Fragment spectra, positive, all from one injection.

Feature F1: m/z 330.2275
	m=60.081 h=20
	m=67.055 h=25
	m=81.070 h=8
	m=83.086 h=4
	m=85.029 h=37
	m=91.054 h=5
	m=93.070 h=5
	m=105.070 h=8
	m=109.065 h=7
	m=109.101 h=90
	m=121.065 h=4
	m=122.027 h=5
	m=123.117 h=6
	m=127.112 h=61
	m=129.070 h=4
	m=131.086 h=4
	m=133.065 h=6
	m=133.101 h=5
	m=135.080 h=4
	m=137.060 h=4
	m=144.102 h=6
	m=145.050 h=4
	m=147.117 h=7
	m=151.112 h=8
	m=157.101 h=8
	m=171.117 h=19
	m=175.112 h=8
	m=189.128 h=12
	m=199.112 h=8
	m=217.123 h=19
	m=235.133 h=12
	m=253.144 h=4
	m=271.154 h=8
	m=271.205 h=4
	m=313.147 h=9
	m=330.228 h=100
Fragments are those of a acylcarnitine. Mass fits CAR 10:1;O, C17H31NO5, as [M+H]+. RT = 3.1 min.
Fragment ions: 60.081: C3H10N+ | 67.055: C5H7+ | 81.070: C6H9+ | 83.086: C6H11+ | 85.029: C4H5O2+ | 91.054: C7H7+ | 93.070: C7H9+ | 105.070: C8H9+ | 109.065: C7H9O+ | 109.101: C8H13+ | 121.065: C8H9O+ | 123.117: C9H15+ | 127.112: C8H15O+ | 129.070: C10H9+ | 131.086: C10H11+ | 133.065: C9H9O+ | 133.101: C10H13+ | 135.080: C9H11O+ | 137.060: C8H9O2+ | 144.102: C7H14NO2+ | 145.050: C6H9O4+ | 147.117: C11H15+ | 151.112: C10H15O+ | 157.101: C12H13+ | 171.117: C13H15+ | 175.112: C12H15O+ | 199.112: C14H15O+ | 217.123: C14H17O2+ | 235.133: C14H19O3+ loss of C3H13NO2 | 253.144: C14H21O4+ loss of C3H11NO | 271.154: C14H23O5+ loss of C3H9N | 330.228: precursor

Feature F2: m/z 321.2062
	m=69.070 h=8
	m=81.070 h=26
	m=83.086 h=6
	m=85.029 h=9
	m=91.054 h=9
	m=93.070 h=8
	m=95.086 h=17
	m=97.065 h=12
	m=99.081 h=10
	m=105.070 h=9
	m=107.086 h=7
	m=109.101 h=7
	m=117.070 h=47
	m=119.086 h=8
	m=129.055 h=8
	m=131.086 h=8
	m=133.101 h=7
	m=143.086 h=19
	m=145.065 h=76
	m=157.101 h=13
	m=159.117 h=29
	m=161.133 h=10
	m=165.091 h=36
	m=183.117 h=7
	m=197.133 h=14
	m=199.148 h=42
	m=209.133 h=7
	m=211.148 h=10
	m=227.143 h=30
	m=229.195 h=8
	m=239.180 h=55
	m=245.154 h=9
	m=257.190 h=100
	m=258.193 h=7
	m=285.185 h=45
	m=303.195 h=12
Ion C19H29O4+, likely [M+H]+ of C19H28O4; structure open. (p = 0.89). RT = 3.0 min.
Fragment ions: 69.070: C5H9+ | 81.070: C6H9+ | 83.086: C6H11+ | 85.029: C4H5O2+ | 91.054: C7H7+ | 93.070: C7H9+ | 95.086: C7H11+ | 97.065: C6H9O+ | 99.081: C6H11O+ | 105.070: C8H9+ | 107.086: C8H11+ | 109.101: C8H13+ | 117.070: C9H9+ | 119.086: C9H11+ | 129.055: C6H9O3+ | 131.086: C10H11+ | 133.101: C10H13+ | 143.086: C11H11+ | 145.065: C10H9O+ | 157.101: C12H13+ | 159.117: C12H15+ | 161.133: C12H17+ | 165.091: C10H13O2+ | 199.148: C15H19+ | 209.133: C16H17+ | 211.148: C16H19+ | 227.143: C16H19O+ loss of C3H10O3 | 229.195: C17H25+ loss of C2H4O4 | 239.180: C18H23+ loss of CH6O4 | 245.154: C16H21O2+ loss of C3H8O2 | 257.190: C18H25O+ loss of CH2O2 + H2O | 285.185: C19H25O2+ loss of 2 H2O | 303.195: C19H27O3+ loss of H2O

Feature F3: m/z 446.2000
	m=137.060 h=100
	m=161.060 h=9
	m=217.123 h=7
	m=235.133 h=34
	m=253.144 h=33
Ion C20H32NO10+, likely [M+NH4]+ of C20H28O10; structure open. (p = 0.99). RT = 3.1 min.
Fragment ions: 137.060: C8H9O2+ | 161.060: C10H9O2+ | 217.123: C14H17O2+ | 235.133: C14H19O3+ | 253.144: C14H21O4+

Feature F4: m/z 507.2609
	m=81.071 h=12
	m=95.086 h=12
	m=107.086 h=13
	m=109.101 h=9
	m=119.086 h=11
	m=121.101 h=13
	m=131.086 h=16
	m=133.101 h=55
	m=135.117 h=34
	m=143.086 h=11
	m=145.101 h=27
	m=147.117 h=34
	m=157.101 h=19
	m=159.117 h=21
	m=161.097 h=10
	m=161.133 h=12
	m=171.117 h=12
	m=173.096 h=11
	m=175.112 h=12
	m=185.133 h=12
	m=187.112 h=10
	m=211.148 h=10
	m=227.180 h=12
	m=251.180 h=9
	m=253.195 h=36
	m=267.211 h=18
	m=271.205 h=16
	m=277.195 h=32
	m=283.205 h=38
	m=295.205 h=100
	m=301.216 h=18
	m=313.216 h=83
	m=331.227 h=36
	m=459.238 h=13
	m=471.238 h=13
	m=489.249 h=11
The ion is C27H39O9+. Class: Steroids and steroid derivatives. (p = 0.92). RT = 3.0 min.
Structure candidates, most likely first: Cortolone-3-glucuronide, CC12CC(OC3OC(C(=O)O)C(O)C(O)C3O)CCC1CCC1C2C(=O)CC2(C)C1CCC2(O)C(O)CO as [M+H-2H2O]+ (0.18) | CC12CCC(OC3OC(C(=O)O)C(O)C(O)C3O)CC1CCC1C2C(O)CC2(C)C1CCC2(O)C(=O)CO as [M+H-2H2O]+ (0.11) | CC12CC(=O)C3C(CCC4CC(OC5OC(C(=O)O)C(O)C(O)C5O)CCC43C)C1CCC2C(=O)CO as [M+H-H2O]+ (0.06) | CC12CC(=O)C3C(CCC4CC(O)CCC43C)C1CCC2C(=O)COC1OC(C(=O)O)C(O)C(O)C1O as [M+H-H2O]+ (0.04) | other (0.61)
Fragment ions: 95.086: C7H11+ | 107.086: C8H11+ | 109.101: C8H13+ | 119.086: C9H11+ | 121.101: C9H13+ | 131.086: C10H11+ | 133.101: C10H13+ | 135.117: C10H15+ | 143.086: C11H11+ | 145.101: C11H13+ | 147.117: C11H15+ | 157.101: C12H13+ | 159.117: C12H15+ | 161.097: C11H13O+ | 161.133: C12H17+ | 171.117: C13H15+ | 173.096: C12H13O+ | 175.112: C12H15O+ | 185.133: C14H17+ | 187.112: C13H15O+ | 211.148: C16H19+ | 227.180: C17H23+ | 251.180: C19H23+ | 253.195: C19H25+ | 267.211: C20H27+ | 271.205: C19H27O+ | 277.195: C21H25+ | 283.205: C20H27O+ | 295.205: C21H27O+ | 301.216: C20H29O2+ | 313.216: C21H29O2+ | 331.227: C21H31O3+ | 459.238: C26H35O7+ loss of CH4O2 | 471.238: C27H35O7+ loss of 2 H2O | 489.249: C27H37O8+ loss of H2O

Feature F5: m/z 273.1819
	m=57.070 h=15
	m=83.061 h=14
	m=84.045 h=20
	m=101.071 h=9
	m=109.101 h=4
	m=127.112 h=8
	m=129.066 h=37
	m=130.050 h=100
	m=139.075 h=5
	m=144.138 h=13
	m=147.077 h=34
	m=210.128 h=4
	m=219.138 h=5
[M+H]+ of C13H24N2O4; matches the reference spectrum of CCCCCCCC(=O)NC(CCC(N)=O)C(=O)O. RT = 3.1 min.
Fragment ions: 57.070: C4H9+ (*CCCC) | 83.061: C4H7N2+ | 84.045: C4H6NO+ | 101.071: C4H9N2O+ | 109.101: C8H13+ | 127.112: C8H15O+ (*C(=O)CCCCCCC) | 129.066: C5H9N2O2+ | 130.050: C5H8NO3+ (*C(CCC(N)=O)C(=O)O) | 144.138: C8H18NO+ (*NC(=O)CCCCCCC) | 147.077: C5H11N2O3+ (*NC(CCC(N)=O)C(=O)O)

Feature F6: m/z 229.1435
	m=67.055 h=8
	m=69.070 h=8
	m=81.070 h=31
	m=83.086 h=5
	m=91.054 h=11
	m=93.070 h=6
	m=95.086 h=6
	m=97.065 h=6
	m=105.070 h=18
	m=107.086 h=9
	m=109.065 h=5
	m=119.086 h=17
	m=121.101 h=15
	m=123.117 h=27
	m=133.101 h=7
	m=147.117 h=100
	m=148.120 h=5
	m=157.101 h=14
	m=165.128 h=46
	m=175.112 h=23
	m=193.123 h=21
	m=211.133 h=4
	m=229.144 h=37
C12H20O4, seen as [M+H]+: FA 12:2;O2. Only the carbons, unsaturation and extra oxygens of the chain are known. RT = 3.0 min.
Fragment ions: 67.055: C5H7+ | 69.070: C5H9+ | 81.070: C6H9+ | 83.086: C6H11+ | 91.054: C7H7+ | 93.070: C7H9+ | 95.086: C7H11+ | 97.065: C6H9O+ | 105.070: C8H9+ | 107.086: C8H11+ | 109.065: C7H9O+ | 119.086: C9H11+ | 121.101: C9H13+ | 123.117: C9H15+ | 133.101: C10H13+ loss of C2H8O4 | 147.117: C11H15+ loss of CH6O4 | 157.101: C12H13+ loss of H8O4 | 165.128: C11H17O+ loss of CH2O2 + H2O | 175.112: C12H15O+ loss of 3 H2O | 193.123: C12H17O2+ loss of 2 H2O | 229.144: precursor

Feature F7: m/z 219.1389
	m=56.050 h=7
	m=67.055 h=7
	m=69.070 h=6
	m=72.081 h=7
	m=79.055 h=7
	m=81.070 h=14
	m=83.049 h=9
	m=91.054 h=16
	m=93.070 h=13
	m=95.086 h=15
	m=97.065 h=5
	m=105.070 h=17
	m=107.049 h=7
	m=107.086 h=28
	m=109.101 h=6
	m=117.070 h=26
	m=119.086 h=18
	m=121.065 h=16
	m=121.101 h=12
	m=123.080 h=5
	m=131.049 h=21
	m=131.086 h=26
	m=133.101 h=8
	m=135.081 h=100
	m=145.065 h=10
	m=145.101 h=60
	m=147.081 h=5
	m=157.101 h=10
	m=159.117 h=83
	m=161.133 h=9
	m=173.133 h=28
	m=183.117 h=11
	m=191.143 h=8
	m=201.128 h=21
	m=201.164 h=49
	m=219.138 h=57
The ion is C14H19O2+. (p = 1.00). RT = 3.1 min.
Fragment ions: 67.055: C5H7+ | 69.070: C5H9+ | 79.055: C6H7+ | 81.070: C6H9+ | 83.049: C5H7O+ | 91.054: C7H7+ | 93.070: C7H9+ | 95.086: C7H11+ | 97.065: C6H9O+ | 105.070: C8H9+ | 107.049: C7H7O+ | 107.086: C8H11+ | 109.101: C8H13+ | 117.070: C9H9+ | 119.086: C9H11+ | 121.065: C8H9O+ loss of C6H10O | 121.101: C9H13+ loss of C5H6O2 | 123.080: C8H11O+ loss of C6H8O | 131.049: C9H7O+ loss of C5H12O | 131.086: C10H11+ loss of C4H8O2 | 133.101: C10H13+ loss of C4H6O2 | 135.081: C9H11O+ loss of C5H8O | 145.065: C10H9O+ loss of C4H10O | 145.101: C11H13+ loss of C3H6O2 | 147.081: C10H11O+ loss of C4H8O | 157.101: C12H13+ loss of C2H6O2 | 159.117: C12H15+ loss of C2H4O2 | 161.133: C12H17+ loss of C2H2O2 | 173.133: C13H17+ loss of CH2O2 | 183.117: C14H15+ loss of 2 H2O | 191.143: C13H19O+ loss of CO | 201.128: C14H17O+ loss of H2O | 219.138: precursor

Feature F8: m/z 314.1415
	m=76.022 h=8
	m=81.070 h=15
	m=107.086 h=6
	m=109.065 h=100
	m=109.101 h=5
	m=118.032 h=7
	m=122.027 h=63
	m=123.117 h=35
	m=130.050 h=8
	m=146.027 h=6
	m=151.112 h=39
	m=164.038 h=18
Ion C15H24NO4S+, likely [M+H]+ of C15H23NO4S; structure open. (p = 0.91). RT = 3.1 min.
Fragment ions: 76.022: C2H6NS+ | 81.070: C6H9+ | 107.086: C8H11+ | 109.065: C7H9O+ | 109.101: C8H13+ | 118.032: C4H8NOS+ | 122.027: C3H8NO2S+ | 123.117: C9H15+ | 130.050: C5H8NO3+ | 146.027: C5H8NO2S+ | 151.112: C10H15O+ | 164.038: C5H10NO3S+

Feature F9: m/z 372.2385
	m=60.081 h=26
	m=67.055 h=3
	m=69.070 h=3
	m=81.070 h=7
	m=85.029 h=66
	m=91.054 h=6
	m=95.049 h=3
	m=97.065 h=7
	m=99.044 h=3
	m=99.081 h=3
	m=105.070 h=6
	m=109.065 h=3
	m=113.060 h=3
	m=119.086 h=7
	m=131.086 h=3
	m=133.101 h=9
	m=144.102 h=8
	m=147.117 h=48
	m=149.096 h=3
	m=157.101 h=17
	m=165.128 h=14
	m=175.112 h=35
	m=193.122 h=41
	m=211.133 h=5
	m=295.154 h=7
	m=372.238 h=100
Fragments are those of a acylcarnitine. Mass fits CAR 12:2;O2, C19H33NO6, as [M+H]+. RT = 3.0 min.
Fragment ions: 60.081: C3H10N+ | 67.055: C5H7+ | 69.070: C5H9+ | 81.070: C6H9+ | 85.029: C4H5O2+ | 91.054: C7H7+ | 95.049: C6H7O+ | 97.065: C6H9O+ | 99.044: C5H7O2+ | 99.081: C6H11O+ | 105.070: C8H9+ | 109.065: C7H9O+ | 113.060: C6H9O2+ | 119.086: C9H11+ | 131.086: C10H11+ | 133.101: C10H13+ | 144.102: C7H14NO2+ | 147.117: C11H15+ | 149.096: C10H13O+ | 157.101: C12H13+ | 165.128: C11H17O+ | 175.112: C12H15O+ | 193.122: C12H17O2+ | 211.133: C12H19O3+ | 295.154: C16H23O5+ loss of C3H11NO | 372.238: precursor

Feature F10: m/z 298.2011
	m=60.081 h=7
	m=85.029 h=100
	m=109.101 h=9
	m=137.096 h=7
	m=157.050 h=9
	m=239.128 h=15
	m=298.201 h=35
[M+H]+ of CAR 9:2, C16H27NO4 (rule-based lipid annotation). Double-bond position and branching are not determined. RT = 3.0 min.
Fragment ions: 60.081: C3H10N+ | 85.029: C4H5O2+ | 109.101: C8H13+ | 137.096: C9H13O+ | 157.050: C7H9O4+ | 239.128: C13H19O4+ loss of C3H9N | 298.201: precursor

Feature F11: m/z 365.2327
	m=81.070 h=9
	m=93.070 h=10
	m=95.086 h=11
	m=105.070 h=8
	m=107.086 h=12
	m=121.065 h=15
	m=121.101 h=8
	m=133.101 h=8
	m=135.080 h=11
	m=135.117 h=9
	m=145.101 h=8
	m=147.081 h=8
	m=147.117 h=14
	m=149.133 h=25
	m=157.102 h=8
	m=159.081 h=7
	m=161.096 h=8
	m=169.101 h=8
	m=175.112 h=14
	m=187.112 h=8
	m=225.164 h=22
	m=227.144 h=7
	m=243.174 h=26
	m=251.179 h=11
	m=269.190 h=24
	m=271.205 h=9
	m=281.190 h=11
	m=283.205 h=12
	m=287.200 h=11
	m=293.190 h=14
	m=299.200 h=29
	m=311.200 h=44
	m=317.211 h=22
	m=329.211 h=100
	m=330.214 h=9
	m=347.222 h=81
The ion is C21H33O5+. (p = 1.00). RT = 3.1 min.
Fragment ions: 81.070: C6H9+ | 93.070: C7H9+ | 95.086: C7H11+ | 105.070: C8H9+ | 107.086: C8H11+ | 121.065: C8H9O+ | 121.101: C9H13+ | 133.101: C10H13+ | 135.080: C9H11O+ | 135.117: C10H15+ | 145.101: C11H13+ | 147.081: C10H11O+ | 147.117: C11H15+ | 149.133: C11H17+ | 157.102: C12H13+ | 159.081: C11H11O+ | 161.096: C11H13O+ | 169.101: C13H13+ | 175.112: C12H15O+ | 187.112: C13H15O+ | 243.174: C17H23O+ | 251.179: C19H23+ | 269.190: C19H25O+ loss of C2H8O4 | 271.205: C19H27O+ loss of C2H6O4 | 281.190: C20H25O+ loss of CH8O4 | 283.205: C20H27O+ loss of CH6O4 | 287.200: C19H27O2+ loss of C2H6O3 | 293.190: C21H25O+ loss of H8O4 | 299.200: C20H27O2+ loss of CH6O3 | 311.200: C21H27O2+ loss of 3 H2O | 317.211: C20H29O3+ loss of CH4O2 | 329.211: C21H29O3+ loss of 2 H2O | 347.222: C21H31O4+ loss of H2O

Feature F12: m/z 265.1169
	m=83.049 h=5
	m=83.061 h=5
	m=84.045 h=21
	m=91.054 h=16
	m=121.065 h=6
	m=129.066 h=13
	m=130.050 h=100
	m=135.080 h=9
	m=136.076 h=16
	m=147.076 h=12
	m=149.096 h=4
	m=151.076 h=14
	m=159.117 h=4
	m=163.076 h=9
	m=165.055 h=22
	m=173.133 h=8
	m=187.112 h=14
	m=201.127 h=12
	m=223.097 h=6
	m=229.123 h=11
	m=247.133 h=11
C13H16N2O4, [M+H]+: Phenylacetylglutamine or an isomer (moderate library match). NC(=O)CCC(NC(=O)Cc1ccccc1)C(=O)O. RT = 3.1 min.
Fragment ions: 83.061: C4H7N2+ | 84.045: C4H6NO+ | 91.054: C7H7+ | 129.066: C5H9N2O2+ | 130.050: C5H8NO3+ | 136.076: C8H10NO+ | 147.076: C5H11N2O3+

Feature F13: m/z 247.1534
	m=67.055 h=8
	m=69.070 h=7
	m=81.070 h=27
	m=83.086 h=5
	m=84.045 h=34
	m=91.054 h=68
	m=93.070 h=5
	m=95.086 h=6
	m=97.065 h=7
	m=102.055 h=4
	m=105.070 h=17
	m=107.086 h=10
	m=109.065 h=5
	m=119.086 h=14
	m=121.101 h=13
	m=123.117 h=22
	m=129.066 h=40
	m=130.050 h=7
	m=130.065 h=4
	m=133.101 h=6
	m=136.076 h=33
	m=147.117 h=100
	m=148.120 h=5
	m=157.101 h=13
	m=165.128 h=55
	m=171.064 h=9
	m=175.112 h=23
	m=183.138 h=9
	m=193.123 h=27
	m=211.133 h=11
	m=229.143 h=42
Ion C12H23O5+, likely [M+H]+ of C12H22O5; structure open. (p = 0.96). RT = 3.1 min.
Structure candidates for C12H22O5 [M+H]+, most likely first: 3-hydroxydodecanedioic acid, O=C(O)CCCCCCCCC(O)CC(=O)O (0.30) | 6-hydroxydodecanedioic acid, O=C(O)CCCCCC(O)CCCCC(=O)O (0.08) | 5-hydroxydodecanedioic acid, O=C(O)CCCCCCC(O)CCCC(=O)O (0.05) | other (0.57)
Fragment ions: 67.055: C5H7+ | 69.070: C5H9+ | 81.070: C6H9+ | 83.086: C6H11+ | 91.054: C7H7+ | 93.070: C7H9+ | 95.086: C7H11+ | 97.065: C6H9O+ | 105.070: C8H9+ | 107.086: C8H11+ | 109.065: C7H9O+ | 119.086: C9H11+ | 121.101: C9H13+ | 123.117: C9H15+ | 133.101: C10H13+ | 147.117: C11H15+ | 157.101: C12H13+ loss of H10O5 | 165.128: C11H17O+ loss of CH6O4 | 175.112: C12H15O+ loss of H8O4 | 183.138: C11H19O2+ loss of CH2O2 + H2O | 193.123: C12H17O2+ loss of 3 H2O | 211.133: C12H19O3+ loss of 2 H2O | 229.143: C12H21O4+ loss of H2O

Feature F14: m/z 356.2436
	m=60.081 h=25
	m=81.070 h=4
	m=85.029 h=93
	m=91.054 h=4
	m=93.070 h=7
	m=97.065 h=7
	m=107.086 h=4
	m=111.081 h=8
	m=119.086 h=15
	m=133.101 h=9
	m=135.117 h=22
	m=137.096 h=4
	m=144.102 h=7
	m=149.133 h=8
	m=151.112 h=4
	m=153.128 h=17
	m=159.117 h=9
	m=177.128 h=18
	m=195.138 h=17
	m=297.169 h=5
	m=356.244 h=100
acylcarnitine; CAR 12:2;O; C19H33NO5; [M+H]+. Only the carbons, unsaturation and extra oxygens of the chain are known. RT = 3.1 min.
Fragment ions: 60.081: C3H10N+ | 81.070: C6H9+ | 85.029: C4H5O2+ | 91.054: C7H7+ | 93.070: C7H9+ | 97.065: C6H9O+ | 107.086: C8H11+ | 111.081: C7H11O+ | 119.086: C9H11+ | 133.101: C10H13+ | 135.117: C10H15+ | 137.096: C9H13O+ | 144.102: C7H14NO2+ | 149.133: C11H17+ | 151.112: C10H15O+ | 153.128: C10H17O+ | 159.117: C12H15+ | 177.128: C12H17O+ | 195.138: C12H19O2+ | 297.169: C16H25O5+ loss of C3H9N | 356.244: precursor

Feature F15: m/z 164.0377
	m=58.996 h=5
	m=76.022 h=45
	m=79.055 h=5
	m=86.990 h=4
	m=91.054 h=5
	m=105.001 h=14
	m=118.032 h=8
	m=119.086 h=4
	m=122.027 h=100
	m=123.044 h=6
N-acetyl-l-cysteine, C5H9NO3S, [M+H]+, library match (level 2). SMILES O=C(O)C(CS)NC(C)=O. RT = 3.1 min.
Fragment ions: 58.996: C2H3S+ | 76.022: C2H6NS+ loss of C3H4O3 | 86.990: C3H3OS+ loss of C2H7NO2 | 105.001: C3H5O2S+ loss of C2H5NO | 118.032: C4H8NOS+ loss of CH2O2 | 122.027: C3H8NO2S+ loss of C2H2O

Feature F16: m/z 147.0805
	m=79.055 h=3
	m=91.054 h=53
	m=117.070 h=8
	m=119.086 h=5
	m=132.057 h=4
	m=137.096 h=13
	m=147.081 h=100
The ion is C10H11O+. (p = 1.00). RT = 3.1 min.
Fragment ions: 79.055: C6H7+ loss of C4H4O | 91.054: C7H7+ loss of C3H4O | 117.070: C9H9+ loss of CH2O | 119.086: C9H11+ loss of CO | 147.081: precursor

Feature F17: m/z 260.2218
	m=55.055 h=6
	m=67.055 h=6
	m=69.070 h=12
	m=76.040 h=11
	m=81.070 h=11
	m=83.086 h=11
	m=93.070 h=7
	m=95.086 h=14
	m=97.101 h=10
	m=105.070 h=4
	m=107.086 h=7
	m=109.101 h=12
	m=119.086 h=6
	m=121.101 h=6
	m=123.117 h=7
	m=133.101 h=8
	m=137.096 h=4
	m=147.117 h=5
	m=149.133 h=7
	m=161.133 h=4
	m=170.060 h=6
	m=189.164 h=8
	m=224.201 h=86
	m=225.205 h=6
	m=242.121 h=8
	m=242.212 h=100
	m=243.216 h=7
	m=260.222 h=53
Ion C14H30NO3+, likely [M+H]+ of C14H29NO3; structure open. (p = 0.97). RT = 3.0 min.
Fragment ions: 55.055: C4H7+ | 67.055: C5H7+ | 69.070: C5H9+ | 76.040: C2H6NO2+ | 81.070: C6H9+ | 83.086: C6H11+ | 93.070: C7H9+ | 95.086: C7H11+ | 97.101: C7H13+ | 105.070: C8H9+ | 107.086: C8H11+ | 109.101: C8H13+ | 119.086: C9H11+ | 121.101: C9H13+ | 123.117: C9H15+ | 133.101: C10H13+ | 137.096: C9H13O+ | 147.117: C11H15+ | 149.133: C11H17+ | 161.133: C12H17+ loss of C2H13NO3 | 189.164: C14H21+ loss of H9NO3 | 224.201: C14H26NO+ loss of 2 H2O | 242.212: C14H28NO2+ loss of H2O | 260.222: precursor

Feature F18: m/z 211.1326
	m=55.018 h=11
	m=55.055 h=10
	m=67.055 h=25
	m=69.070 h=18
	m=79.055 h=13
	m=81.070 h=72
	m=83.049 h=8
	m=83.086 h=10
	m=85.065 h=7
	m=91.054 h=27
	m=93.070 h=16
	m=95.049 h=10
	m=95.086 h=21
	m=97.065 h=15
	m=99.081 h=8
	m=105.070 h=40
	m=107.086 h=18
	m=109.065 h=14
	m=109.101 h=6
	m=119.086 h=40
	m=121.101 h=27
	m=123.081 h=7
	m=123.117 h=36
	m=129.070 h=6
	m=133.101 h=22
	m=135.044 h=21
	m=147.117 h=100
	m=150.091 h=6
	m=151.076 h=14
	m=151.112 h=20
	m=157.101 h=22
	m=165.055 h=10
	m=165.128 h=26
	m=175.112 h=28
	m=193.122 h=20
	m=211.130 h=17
The ion is C12H19O3+. May be an in-source fragment. (p = 1.00). RT = 3.1 min.
Fragment ions: 55.018: C3H3O+ | 55.055: C4H7+ | 67.055: C5H7+ | 69.070: C5H9+ | 79.055: C6H7+ | 81.070: C6H9+ | 83.049: C5H7O+ | 83.086: C6H11+ | 85.065: C5H9O+ | 91.054: C7H7+ | 93.070: C7H9+ | 95.049: C6H7O+ | 95.086: C7H11+ | 97.065: C6H9O+ | 99.081: C6H11O+ | 105.070: C8H9+ | 107.086: C8H11+ | 109.065: C7H9O+ | 109.101: C8H13+ | 119.086: C9H11+ loss of C3H8O3 | 121.101: C9H13+ loss of C3H6O3 | 123.081: C8H11O+ loss of C4H8O2 | 123.117: C9H15+ loss of C3H4O3 | 129.070: C10H9+ loss of C2H10O3 | 133.101: C10H13+ loss of C2H6O3 | 147.117: C11H15+ loss of CH2O2 + H2O | 151.076: C9H11O2+ loss of C3H8O | 151.112: C10H15O+ loss of C2H4O2 | 157.101: C12H13+ loss of 3 H2O | 165.128: C11H17O+ loss of CH2O2 | 175.112: C12H15O+ loss of 2 H2O | 193.122: C12H17O2+ loss of H2O

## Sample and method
Sample origin: Homo sapiens
Mass spectrometer: Q Exactive
Preparation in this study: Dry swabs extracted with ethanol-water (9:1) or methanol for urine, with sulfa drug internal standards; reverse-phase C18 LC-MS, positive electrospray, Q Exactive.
Clinical group: healthy
Material: urine
Method: C18 positive ESI, Q Exactive
Extract: methanol
Title: Amerindians UrbanizationGradient
Tags: feces, urine, skin, urban
MassIVE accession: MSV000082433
